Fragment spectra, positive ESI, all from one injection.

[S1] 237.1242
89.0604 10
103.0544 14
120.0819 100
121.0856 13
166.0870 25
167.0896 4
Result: Composition C12H17N2O3+; not identified further. Class: Carboxylic acids and derivatives. Estimated probability 1.00.
Assigned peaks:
- 103.0544: C8H7+
- 120.0819: C8H10N+
- 166.0870: C9H12NO2+ loss of C3H5NO

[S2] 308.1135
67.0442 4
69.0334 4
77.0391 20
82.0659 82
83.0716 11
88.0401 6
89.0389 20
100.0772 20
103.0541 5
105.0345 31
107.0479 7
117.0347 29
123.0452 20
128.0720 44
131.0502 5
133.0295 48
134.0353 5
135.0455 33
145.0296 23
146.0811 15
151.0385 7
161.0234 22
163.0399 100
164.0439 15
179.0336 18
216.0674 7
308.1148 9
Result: Composition C15H18NO6+; not identified further. Estimated probability 0.94.
Chance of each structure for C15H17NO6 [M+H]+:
- CN1CCC(OC(=O)C=Cc2ccc(O)c(O)c2)C1C(=O)O (in silico) 0.07
- O=C(C=Cc1ccc(O)c(O)c1)OC1CCNC(C(=O)O)C1 (in silico) 0.03
- other 0.90
Assigned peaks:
- 69.0334: C4H5O+
- 77.0391: C6H5+
- 82.0659: C5H8N+
- 88.0401: C3H6NO2+
- 89.0389: C7H5+
- 100.0772: C5H10NO+
- 103.0541: C8H7+
- 105.0345: C7H5O+
- 117.0347: C8H5O+
- 123.0452: C7H7O2+
- 128.0720: C6H10NO2+
- 131.0502: C9H7O+
- 133.0295: C8H5O2+
- 135.0455: C8H7O2+
- 145.0296: C9H5O2+
- 146.0811: C6H12NO3+
- 161.0234: C9H5O3+
- 163.0399: C9H7O3+
- 216.0674: C12H10NO3+ loss of C3H8O3
- 308.1148: C15H18NO6+ (precursor)

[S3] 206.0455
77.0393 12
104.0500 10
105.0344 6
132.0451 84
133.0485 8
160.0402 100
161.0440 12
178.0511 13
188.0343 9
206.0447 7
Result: Composition C10H8NO4+; not identified further. Estimated probability 1.00.
Assigned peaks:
- 77.0393: C6H5+
- 104.0500: C7H6N+
- 105.0344: C7H5O+
- 132.0451: C8H6NO+ loss of C2H2O3
- 160.0402: C9H6NO2+ loss of CH2O2
- 178.0511: C9H8NO3+ loss of CO
- 188.0343: C10H6NO3+ loss of H2O
- 206.0447: C10H8NO4+ (precursor)

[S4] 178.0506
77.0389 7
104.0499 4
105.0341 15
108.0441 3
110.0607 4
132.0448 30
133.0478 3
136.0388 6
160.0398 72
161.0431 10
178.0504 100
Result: Ion C9H8NO3+, likely [M+H]+ of C9H7NO3; structure open. Class: Quinolines and derivatives. Estimated probability 0.96.
Chance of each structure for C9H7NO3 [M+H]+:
- 4,8-dihydroxy-1H-quinolin-2-one, O=c1cc(O)c2cccc(O)c2[nH]1 0.09
- 4,6-dihydroxy-1H-quinolin-2-one, O=c1cc(O)c2cc(O)ccc2[nH]1 0.06
- other 0.85
Assigned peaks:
- 77.0389: C6H5+
- 104.0499: C7H6N+ loss of C2H2O3
- 105.0341: C7H5O+ loss of C2H3NO2
- 108.0441: C6H6NO+ loss of C3H2O2
- 132.0448: C8H6NO+ loss of CH2O2
- 160.0398: C9H6NO2+ loss of H2O
- 178.0504: C9H8NO3+ (precursor)

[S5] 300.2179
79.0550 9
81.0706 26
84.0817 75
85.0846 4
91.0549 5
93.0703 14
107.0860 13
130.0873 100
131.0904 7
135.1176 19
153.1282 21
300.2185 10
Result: Level 3: related to the [M+H]+ ion of 3-hydroxydecanoyl leucine, CCCCCCCC(O)CC(=O)NC(CC(C)C)C(=O)O, with -H2 (-2.0157 Da). Ion C16H30NO4+, neutral C16H29NO4. The link is tentative.
Assigned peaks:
- 79.0550: C6H7+
- 81.0706: C6H9+
- 84.0817: C5H10N+
- 91.0549: C7H7+
- 93.0703: C7H9+
- 107.0860: C8H11+
- 130.0873: C6H12NO2+
- 135.1176: C10H15+
- 153.1282: C10H17O+
- 300.2185: C16H30NO4+ (precursor)

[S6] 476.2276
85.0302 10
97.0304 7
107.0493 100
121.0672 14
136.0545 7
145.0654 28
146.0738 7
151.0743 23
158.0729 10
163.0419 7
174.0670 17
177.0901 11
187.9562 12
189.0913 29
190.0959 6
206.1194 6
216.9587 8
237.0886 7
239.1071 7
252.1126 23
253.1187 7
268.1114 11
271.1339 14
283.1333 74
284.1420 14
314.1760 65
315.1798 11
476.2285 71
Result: Ion C25H34NO8+, likely [M+H]+ of C25H33NO8; structure open. Estimated probability 0.96.
Chance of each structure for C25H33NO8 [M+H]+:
- COc1cc2c(cc1OC)C(Cc1ccc(OC3OC(CO)C(O)C(O)C3O)cc1)N(C)CC2 (in silico) 0.20
- other 0.80
Assigned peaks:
- 107.0493: C7H7O+
- 145.0654: C10H9O+
- 189.0913: C12H13O2+
- 206.1194: C12H16NO2+
- 239.1071: C16H15O2+
- 268.1114: C17H16O3+•
- 271.1339: C17H19O3+
- 283.1333: C18H19O3+
- 284.1420: C18H20O3+•
- 314.1760: C19H24NO3+
- 476.2285: C25H34NO8+ (precursor)

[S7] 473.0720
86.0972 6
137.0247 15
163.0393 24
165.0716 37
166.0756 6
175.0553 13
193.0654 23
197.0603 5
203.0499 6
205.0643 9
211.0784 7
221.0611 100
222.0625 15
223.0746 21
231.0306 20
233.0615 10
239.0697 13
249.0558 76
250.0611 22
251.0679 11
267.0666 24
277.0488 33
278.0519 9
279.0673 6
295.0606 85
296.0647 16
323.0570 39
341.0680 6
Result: Ion C22H17O12+, likely [M+H]+ of C22H16O12; structure open. Estimated probability 0.98.
Assigned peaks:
- 137.0247: C7H5O3+
- 163.0393: C9H7O3+
- 165.0716: C13H9+
- 193.0654: C14H9O+
- 197.0603: C13H9O2+
- 221.0611: C15H9O2+
- 231.0306: C12H7O5+
- 233.0615: C16H9O2+
- 249.0558: C16H9O3+
- 267.0666: C16H11O4+
- 279.0673: C17H11O4+
- 295.0606: C17H11O5+
- 323.0570: C18H11O6+
- 341.0680: C18H13O7+

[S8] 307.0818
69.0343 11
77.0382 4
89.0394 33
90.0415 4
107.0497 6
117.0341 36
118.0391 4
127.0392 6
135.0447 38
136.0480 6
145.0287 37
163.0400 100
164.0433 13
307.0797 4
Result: Composition C15H15O7+; not identified further. Estimated probability 0.96.
Assigned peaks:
- 69.0343: C4H5O+
- 77.0382: C6H5+
- 89.0394: C7H5+
- 107.0497: C7H7O+
- 117.0341: C8H5O+
- 127.0392: C6H7O3+
- 135.0447: C8H7O2+
- 145.0287: C9H5O2+
- 163.0400: C9H7O3+
- 307.0797: C15H15O7+ (precursor)

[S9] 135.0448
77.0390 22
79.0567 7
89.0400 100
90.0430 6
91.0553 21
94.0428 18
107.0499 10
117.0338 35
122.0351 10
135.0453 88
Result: Composition C8H7O2+; not identified further. Estimated probability 1.00. Co-elutes with S8, which gives this ion as a fragment: possibly formed in the source.
Assigned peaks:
- 77.0390: C6H5+ loss of C2H2O2
- 89.0400: C7H5+ loss of CH2O2
- 91.0553: C7H7+ loss of CO2
- 94.0428: C6H6O+•
- 107.0499: C7H7O+ loss of CO
- 117.0338: C8H5O+ loss of H2O
- 135.0453: C8H7O2+ (precursor)

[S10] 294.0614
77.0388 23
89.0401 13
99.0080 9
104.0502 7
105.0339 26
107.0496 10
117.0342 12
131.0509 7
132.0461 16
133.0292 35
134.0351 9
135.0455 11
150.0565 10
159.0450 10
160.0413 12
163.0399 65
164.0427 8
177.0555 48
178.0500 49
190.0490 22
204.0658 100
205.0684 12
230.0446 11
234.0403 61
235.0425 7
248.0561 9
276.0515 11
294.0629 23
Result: Ion C13H12NO7+, likely [M+H]+ of C13H11NO7; structure open. Class: Carboxylic acids and derivatives. Estimated probability 0.91.
Assigned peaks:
- 77.0388: C6H5+
- 89.0401: C7H5+
- 99.0080: C4H3O3+
- 104.0502: C7H6N+
- 105.0339: C7H5O+
- 107.0496: C7H7O+
- 117.0342: C8H5O+
- 131.0509: C9H7O+
- 132.0461: C8H6NO+
- 133.0292: C8H5O2+
- 135.0455: C8H7O2+
- 150.0565: C8H8NO2+
- 159.0450: C10H7O2+
- 160.0413: C9H6NO2+
- 163.0399: C9H7O3+
- 177.0555: C10H9O3+
- 178.0500: C9H8NO3+
- 204.0658: C11H10NO3+ loss of C2H2O4
- 230.0446: C12H8NO4+ loss of CH2O2 + H2O
- 234.0403: C11H8NO5+ loss of C2H4O2
- 248.0561: C12H10NO5+ loss of CH2O2
- 276.0515: C13H10NO6+ loss of H2O
- 294.0629: C13H12NO7+ (precursor)

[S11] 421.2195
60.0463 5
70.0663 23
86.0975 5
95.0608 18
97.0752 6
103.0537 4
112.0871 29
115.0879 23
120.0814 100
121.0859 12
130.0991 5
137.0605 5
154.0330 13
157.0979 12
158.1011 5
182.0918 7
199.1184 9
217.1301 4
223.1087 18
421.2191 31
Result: Ion C19H29N6O5+, likely [M+H]+ of C19H28N6O5; structure open. Class: Polypeptides. Estimated probability 0.97.
Chance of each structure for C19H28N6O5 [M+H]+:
- CC(=O)NC(CCCN=C(N)N)C(=O)NC(Cc1ccccc1)C(=O)NCC(=O)O (in silico) 0.16
- other 0.84
Assigned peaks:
- 70.0663: C4H8N+
- 86.0975: C5H12N+
- 95.0608: C5H7N2+
- 103.0537: C8H7+
- 112.0871: C5H10N3+
- 115.0879: C5H11N2O+
- 120.0814: C8H10N+
- 130.0991: C5H12N3O+
- 137.0605: C8H9O2+
- 157.0979: C7H13N2O2+
- 217.1301: C8H17N4O3+
- 223.1087: C11H15N2O3+
- 421.2191: C19H29N6O5+ (precursor)

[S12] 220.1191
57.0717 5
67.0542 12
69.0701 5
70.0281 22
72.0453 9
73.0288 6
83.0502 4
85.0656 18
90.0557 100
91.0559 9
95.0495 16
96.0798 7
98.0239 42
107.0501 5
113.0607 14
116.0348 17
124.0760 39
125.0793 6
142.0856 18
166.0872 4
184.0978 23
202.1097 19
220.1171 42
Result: pantothenic acid, C9H17NO5, [M+H]+, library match (level 2). SMILES CC(C)(CO)C(O)C(=O)NCCC(=O)O.
Assigned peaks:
- 67.0542: C5H7+
- 69.0701: C5H9+
- 70.0281: C3H4NO+
- 72.0453: C3H6NO+
- 73.0288: C3H5O2+
- 83.0502: C5H7O+
- 85.0656: C5H9O+
- 90.0557: C3H8NO2+
- 95.0495: C6H7O+
- 98.0239: C4H4NO2+
- 113.0607: C6H9O2+
- 116.0348: C4H6NO3+ from *C(=O)NCCC(=O)O
- 124.0760: C7H10NO+ loss of C2H8O4
- 166.0872: C9H12NO2+ loss of 3 H2O
- 184.0978: C9H14NO3+ loss of 2 H2O
- 202.1097: C9H16NO4+ loss of H2O
- 220.1171: C9H18NO5+ (precursor)

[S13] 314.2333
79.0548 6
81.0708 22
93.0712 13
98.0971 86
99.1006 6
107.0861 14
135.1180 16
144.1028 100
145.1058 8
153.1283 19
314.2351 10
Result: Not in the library, but it fragments like 3-hydroxydecanoyl leucine (CCCCCCCC(O)CC(=O)NC(CC(C)C)C(=O)O) offset by +12.0000 = +C. So [M+H]+ of C17H31NO4. The formula is firmer than the structure.
Assigned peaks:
- 79.0548: C6H7+
- 81.0708: C6H9+
- 93.0712: C7H9+
- 98.0971: C6H12N+
- 107.0861: C8H11+
- 135.1180: C10H15+
- 144.1028: C7H14NO2+
- 153.1283: C10H17O+
- 314.2351: C17H32NO4+ (precursor)

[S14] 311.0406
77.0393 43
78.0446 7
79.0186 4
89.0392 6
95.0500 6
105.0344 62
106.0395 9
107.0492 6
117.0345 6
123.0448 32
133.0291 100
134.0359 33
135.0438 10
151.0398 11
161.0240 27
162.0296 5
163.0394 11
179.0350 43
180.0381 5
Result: Ion C13H11O9+, likely [M+H]+ of C13H10O9; structure open. Estimated probability 0.98.
Chance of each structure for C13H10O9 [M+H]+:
- O=C(C=CC1=CC(=O)C(=O)C=C1)OC(C(=O)O)C(O)C(=O)O 0.18
- O=C(O)C(O)C(Oc1ccc2ccc(=O)oc2c1O)C(=O)O (in silico) 0.05
- other 0.77
Assigned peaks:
- 77.0393: C6H5+
- 79.0186: C5H3O+
- 89.0392: C7H5+
- 95.0500: C6H7O+
- 105.0344: C7H5O+
- 107.0492: C7H7O+
- 117.0345: C8H5O+
- 123.0448: C7H7O2+
- 133.0291: C8H5O2+
- 134.0359: C8H6O2+•
- 135.0438: C8H7O2+
- 151.0398: C8H7O3+
- 161.0240: C9H5O3+
- 163.0394: C9H7O3+
- 179.0350: C9H7O4+

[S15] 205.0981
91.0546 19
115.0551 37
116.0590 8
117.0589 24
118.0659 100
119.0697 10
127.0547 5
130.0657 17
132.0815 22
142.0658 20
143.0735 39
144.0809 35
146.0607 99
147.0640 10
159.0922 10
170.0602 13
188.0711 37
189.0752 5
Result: C11H12N2O2, seen as [M+H]+. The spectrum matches Tryptophan, c1cccc2[nH]cc(CC(N)C(=O)O)c12 (MSI level 2).
Assigned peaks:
- 91.0546: C7H7+
- 115.0551: C9H7+ loss of C2H6N2O2
- 117.0589: C8H7N+•
- 118.0659: C8H8N+ from *c1c[nH]c2ccccc12
- 127.0547: C10H7+ loss of CH6N2O2
- 130.0657: C9H8N+ indolylmethyl (quinolinium)
- 132.0815: C9H10N+ from *Cc1c[nH]c2ccccc12
- 142.0658: C10H8N+ loss of CH5NO2
- 143.0735: C10H9N+•
- 144.0809: C10H10N+ loss of CH3NO2
- 146.0607: C9H8NO+ loss of C2H5NO
- 159.0922: C10H11N2+ tryptophan immonium
- 170.0602: C11H8NO+ loss of H2O + NH3
- 188.0711: C11H10NO2+ loss of NH3

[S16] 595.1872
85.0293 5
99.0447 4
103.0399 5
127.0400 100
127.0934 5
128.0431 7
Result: Composition C24H35O17+; not identified further. Class: Saccharolipids. Estimated probability 1.00.
Assigned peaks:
- 85.0293: C4H5O2+
- 99.0447: C5H7O2+
- 103.0399: C4H7O3+
- 127.0400: C6H7O3+

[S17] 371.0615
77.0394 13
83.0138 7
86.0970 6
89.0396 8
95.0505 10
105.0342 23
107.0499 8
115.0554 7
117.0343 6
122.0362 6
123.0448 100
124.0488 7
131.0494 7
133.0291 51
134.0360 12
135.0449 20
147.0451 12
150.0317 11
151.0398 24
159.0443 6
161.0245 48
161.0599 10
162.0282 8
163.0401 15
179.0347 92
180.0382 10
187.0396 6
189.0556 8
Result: Ion C15H15O11+, likely [M+H]+ of C15H14O11; structure open. Estimated probability 0.93.
Assigned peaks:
- 77.0394: C6H5+
- 83.0138: C4H3O2+
- 89.0396: C7H5+
- 95.0505: C6H7O+
- 105.0342: C7H5O+
- 107.0499: C7H7O+
- 115.0554: C9H7+
- 117.0343: C8H5O+
- 123.0448: C7H7O2+
- 131.0494: C9H7O+
- 133.0291: C8H5O2+
- 134.0360: C8H6O2+•
- 135.0449: C8H7O2+
- 147.0451: C9H7O2+
- 150.0317: C8H6O3+•
- 151.0398: C8H7O3+
- 159.0443: C10H7O2+
- 161.0245: C9H5O3+
- 161.0599: C10H9O2+
- 163.0401: C9H7O3+
- 179.0347: C9H7O4+
- 187.0396: C11H7O3+
- 189.0556: C11H9O3+

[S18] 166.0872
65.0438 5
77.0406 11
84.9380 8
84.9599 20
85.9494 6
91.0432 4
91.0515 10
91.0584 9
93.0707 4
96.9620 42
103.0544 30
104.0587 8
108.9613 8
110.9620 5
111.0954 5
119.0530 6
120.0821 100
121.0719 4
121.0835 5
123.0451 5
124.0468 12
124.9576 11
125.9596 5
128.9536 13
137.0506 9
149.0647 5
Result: Ion C9H12NO2+, likely [M+H]+ of C9H11NO2; structure open. Estimated probability 0.97.
Chance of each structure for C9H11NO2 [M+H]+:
- Phenylalanine, NC(Cc1ccccc1)C(=O)O 0.32
- other 0.68
Assigned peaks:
- 93.0707: C7H9+ loss of C2H3NO2
- 103.0544: C8H7+ loss of CH5NO2
- 120.0821: C8H10N+ loss of CH2O2
- 123.0451: C7H7O2+ loss of C2H5N

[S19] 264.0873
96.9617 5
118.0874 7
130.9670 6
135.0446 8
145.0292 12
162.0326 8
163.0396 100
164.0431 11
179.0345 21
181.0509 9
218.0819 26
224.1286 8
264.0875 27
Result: Tentative composition C13H14NO5+. Estimated probability 0.53.
Assigned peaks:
- 135.0446: C8H7O2+
- 145.0292: C9H5O2+
- 163.0396: C9H7O3+
- 179.0345: C9H7O4+ loss of C4H7NO
- 181.0509: C9H9O4+ loss of C4H5NO
- 218.0819: C12H12NO3+ loss of CH2O2
- 264.0875: C13H14NO5+ (precursor)

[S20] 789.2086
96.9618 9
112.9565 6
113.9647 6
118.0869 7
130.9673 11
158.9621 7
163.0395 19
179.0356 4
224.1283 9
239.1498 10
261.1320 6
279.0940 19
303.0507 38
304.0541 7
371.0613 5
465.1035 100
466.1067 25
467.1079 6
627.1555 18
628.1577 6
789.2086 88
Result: Composition C33H41O22+; not identified further. Estimated probability 0.99.
Assigned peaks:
- 163.0395: C9H7O3+
- 179.0356: C9H7O4+
- 239.1498: C10H23O6+
- 303.0507: C15H11O7+
- 371.0613: C15H15O11+
- 465.1035: C21H21O12+
- 627.1555: C27H31O17+
- 789.2086: C33H41O22+ (precursor)

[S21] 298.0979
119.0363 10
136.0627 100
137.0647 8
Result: 5'-methylthioadenosine, C11H15N5O3S, [M+H]+, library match (level 2). SMILES CSCC1OC(n2cnc3c(N)ncnc32)C(O)C1O.
Assigned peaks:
- 119.0363: C5H3N4+
- 136.0627: C5H6N5+ protonated adenine

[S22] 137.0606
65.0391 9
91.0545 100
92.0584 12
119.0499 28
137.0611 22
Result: Composition C8H9O2+; not identified further. Estimated probability 1.00.
Assigned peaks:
- 65.0391: C5H5+ loss of C3H4O2
- 91.0545: C7H7+ loss of CH2O2
- 119.0499: C8H7O+ loss of H2O
- 137.0611: C8H9O2+ (precursor)
